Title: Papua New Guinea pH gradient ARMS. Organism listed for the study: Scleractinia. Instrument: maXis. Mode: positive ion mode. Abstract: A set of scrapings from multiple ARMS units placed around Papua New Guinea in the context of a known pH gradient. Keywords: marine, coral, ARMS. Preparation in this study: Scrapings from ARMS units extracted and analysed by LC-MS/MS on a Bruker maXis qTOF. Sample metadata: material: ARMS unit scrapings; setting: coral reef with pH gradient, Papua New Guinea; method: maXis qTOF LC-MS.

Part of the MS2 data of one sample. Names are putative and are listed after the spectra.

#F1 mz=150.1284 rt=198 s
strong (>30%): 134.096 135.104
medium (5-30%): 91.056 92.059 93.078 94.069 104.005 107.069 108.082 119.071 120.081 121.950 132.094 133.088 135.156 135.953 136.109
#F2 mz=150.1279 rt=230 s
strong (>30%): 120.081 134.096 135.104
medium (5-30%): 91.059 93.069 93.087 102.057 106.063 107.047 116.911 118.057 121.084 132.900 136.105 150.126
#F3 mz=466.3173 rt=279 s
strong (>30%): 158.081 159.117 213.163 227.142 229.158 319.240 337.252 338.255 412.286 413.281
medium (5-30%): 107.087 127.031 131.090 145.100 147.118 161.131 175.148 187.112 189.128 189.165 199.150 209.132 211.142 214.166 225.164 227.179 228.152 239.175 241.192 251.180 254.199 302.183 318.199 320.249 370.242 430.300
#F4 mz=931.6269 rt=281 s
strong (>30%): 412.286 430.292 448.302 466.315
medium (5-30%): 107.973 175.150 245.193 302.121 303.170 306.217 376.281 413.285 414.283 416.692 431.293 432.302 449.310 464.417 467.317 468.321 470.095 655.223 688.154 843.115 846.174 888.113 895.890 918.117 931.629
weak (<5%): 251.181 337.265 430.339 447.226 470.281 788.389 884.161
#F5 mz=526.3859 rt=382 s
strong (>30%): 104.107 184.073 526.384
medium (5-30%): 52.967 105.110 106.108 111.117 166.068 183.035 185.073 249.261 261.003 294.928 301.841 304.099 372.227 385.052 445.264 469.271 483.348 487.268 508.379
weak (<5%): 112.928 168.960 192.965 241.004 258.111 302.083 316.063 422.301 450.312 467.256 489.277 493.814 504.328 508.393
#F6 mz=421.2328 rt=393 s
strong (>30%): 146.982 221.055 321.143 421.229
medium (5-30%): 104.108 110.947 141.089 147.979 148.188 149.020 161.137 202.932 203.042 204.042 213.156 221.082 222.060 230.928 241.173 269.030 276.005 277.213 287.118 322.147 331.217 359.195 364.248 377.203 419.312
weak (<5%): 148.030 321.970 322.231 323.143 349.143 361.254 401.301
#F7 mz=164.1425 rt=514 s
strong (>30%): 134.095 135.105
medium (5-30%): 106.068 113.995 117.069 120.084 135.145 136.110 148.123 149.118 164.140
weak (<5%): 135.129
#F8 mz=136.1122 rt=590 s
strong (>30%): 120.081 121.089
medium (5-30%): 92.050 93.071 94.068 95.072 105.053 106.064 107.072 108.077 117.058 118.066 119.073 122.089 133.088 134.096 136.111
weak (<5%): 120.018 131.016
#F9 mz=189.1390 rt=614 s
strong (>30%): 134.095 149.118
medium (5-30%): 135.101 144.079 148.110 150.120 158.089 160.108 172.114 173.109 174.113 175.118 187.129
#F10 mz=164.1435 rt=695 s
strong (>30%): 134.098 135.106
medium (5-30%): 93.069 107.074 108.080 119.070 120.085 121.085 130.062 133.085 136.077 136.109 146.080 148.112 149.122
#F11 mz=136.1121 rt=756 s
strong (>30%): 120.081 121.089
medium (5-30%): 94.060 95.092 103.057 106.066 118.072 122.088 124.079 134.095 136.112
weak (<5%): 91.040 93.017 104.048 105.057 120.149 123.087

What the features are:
F1 (150.1284): Composition C10H16N+; not identified further. Likely class: Pyridines and derivatives.
Peak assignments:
- 91.056: C7H7+ (loss of C3H9N)
- 108.082: C7H10N+ (loss of C3H6)
- 120.081: C8H10N+ (loss of C2H6)
- 134.096: C9H12N+ (loss of CH4)
F2 (150.1279): Composition C10H16N+; not identified further. Likely class: Pyridines and derivatives.
Peak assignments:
- 93.069: C7H9+ (loss of C3H7N)
- 120.081: C8H10N+ (loss of C2H6)
- 134.096: C9H12N+ (loss of CH4)
- 150.126: C10H16N+ precursor
F3 (466.3173): [M+H]+ of C26H43NO6: glycocholic acid, CC(CCC(=O)NCC(=O)O)C1CCC2C3C(O)CC4CC(O)CCC4(C)C3CC(O)C12C, or an isomer much like it. Likely class: Steroids and steroid derivatives.
Peak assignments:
- 107.087: C8H11+
- 145.100: C11H13+
- 147.118: C11H15+
- 158.081: C7H12NO3+
- 159.117: C12H15+
- 161.131: C12H17+
- 175.148: C13H19+
- 187.112: C13H15O+
- 189.128: C13H17O+
- 189.165: C14H21+
- 199.150: C15H19+
- 209.132: C16H17+
- 213.163: C16H21+
- 225.164: C17H21+
- 227.142: C16H19O+
- 227.179: C17H23+
- 229.158: C16H21O+
- 241.192: C18H25+
- 251.180: C19H23+
- 319.240: C24H31+ (loss of C2H13NO6)
- 337.252: C24H33O+ (loss of C2H11NO5)
- 412.286: C26H38NO3+ (loss of 3 H2O)
Ranked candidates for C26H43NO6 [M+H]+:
- glycocholic acid, CC(CCC(=O)NCC(=O)O)C1CCC2C3C(O)CC4CC(O)CCC4(C)C3CC(O)C12C 0.44
- CC(CCC(=O)NCC(=O)O)C1CCC2C3(O)CCC4CC(O)CCC4(C)C3CC(O)C12C 0.09
- glycohyocholic acid, CC(CCC(=O)NCC(=O)O)C1CCC2C3C(O)C(O)C4CC(O)CCC4(C)C3CCC12C 0.03
- none of these 0.44
F4 (931.6269): Composition C52H87N2O12+; not identified further. Likely class: Steroids and steroid derivatives.
Peak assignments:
- 175.150: C13H19+
- 251.181: C19H23+
- 302.121: C13H20NO7+
- 430.292: C26H40NO4+
- 466.315: C26H44NO6+
- 470.281: C35H36N+
- 931.629: C52H87N2O12+ precursor
F5 (526.3859): Composition C26H57NO7P+; not identified further.
Peak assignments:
- 104.107: C5H14NO+
- 111.117: C8H15+
- 422.301: C21H45NO5P+ (loss of C5H12O2)
- 483.348: C24H52O7P+ (loss of C2H5N)
- 508.379: C26H55NO6P+ (loss of H2O)
- 526.384: C26H57NO7P+ precursor
F6 (421.2328): Ion C18H39NaO7P+, likely [M+Na]+ of C18H39O7P; structure open. Likely class: Organic phosphoric acids and derivatives.
Peak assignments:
- 146.982: C2H5NaO4P+
- 203.042: C6H13NaO4P+
- 321.143: C12H27NaO6P+ (loss of C6H12O)
- 421.229: C18H39NaO7P+ precursor
Ranked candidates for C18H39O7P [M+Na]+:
- Tri(butoxyethyl)phosphate, CCCCOCCOP(=O)(OCCOCCCC)OCCOCCCC 0.16
- none of these 0.84
F7 (164.1425): Ion C11H18N+, likely [M+H]+ of C11H17N; structure open.
Peak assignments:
- 134.095: C9H12N+ (loss of C2H6)
Ranked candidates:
- ethyl-dimethyl-(4-methylphenyl)azanium, CC[N+](C)(C)c1ccc(C)cc1 as [M]+ 0.06
- N-ethyl-N,2,6-trimethylaniline, CCN(C)c1c(C)cccc1C as [M+H]+ 0.06
- 2-butan-2-yl-4,5-dimethylpyridine, CCC(C)c1cc(C)c(C)cn1 as [M+H]+ 0.04
- none of these 0.84
F8 (136.1122): Composition C9H14N+; not identified further.
Peak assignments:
- 92.050: C6H6N+ (loss of C3H8)
- 93.071: C7H9+ (loss of C2H5N)
- 106.064: C7H8N+ (loss of C2H6)
- 120.081: C8H10N+ (loss of CH4)
- 136.111: C9H14N+ precursor
F9 (189.1390): Composition C12H17N2+; not identified further.
Peak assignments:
- 134.095: C9H12N+ (loss of C3H5N)
- 144.079: C10H10N+ (loss of C2H7N)
- 148.110: C10H14N+ (loss of C2H3N)
- 173.109: C11H13N2+ (loss of CH4)
F10 (164.1435): Ion C11H18N+, likely [M+H]+ of C11H17N; structure open.
Peak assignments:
- 93.069: C7H9+ (loss of C4H9N)
- 108.080: C7H10N+ (loss of C4H8)
- 134.098: C9H12N+ (loss of C2H6)
- 148.112: C10H14N+ (loss of CH4)
F11 (136.1121): Composition C9H14N+; not identified further.
Peak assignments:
- 106.066: C7H8N+ (loss of C2H6)
- 120.081: C8H10N+ (loss of CH4)
- 136.112: C9H14N+ precursor
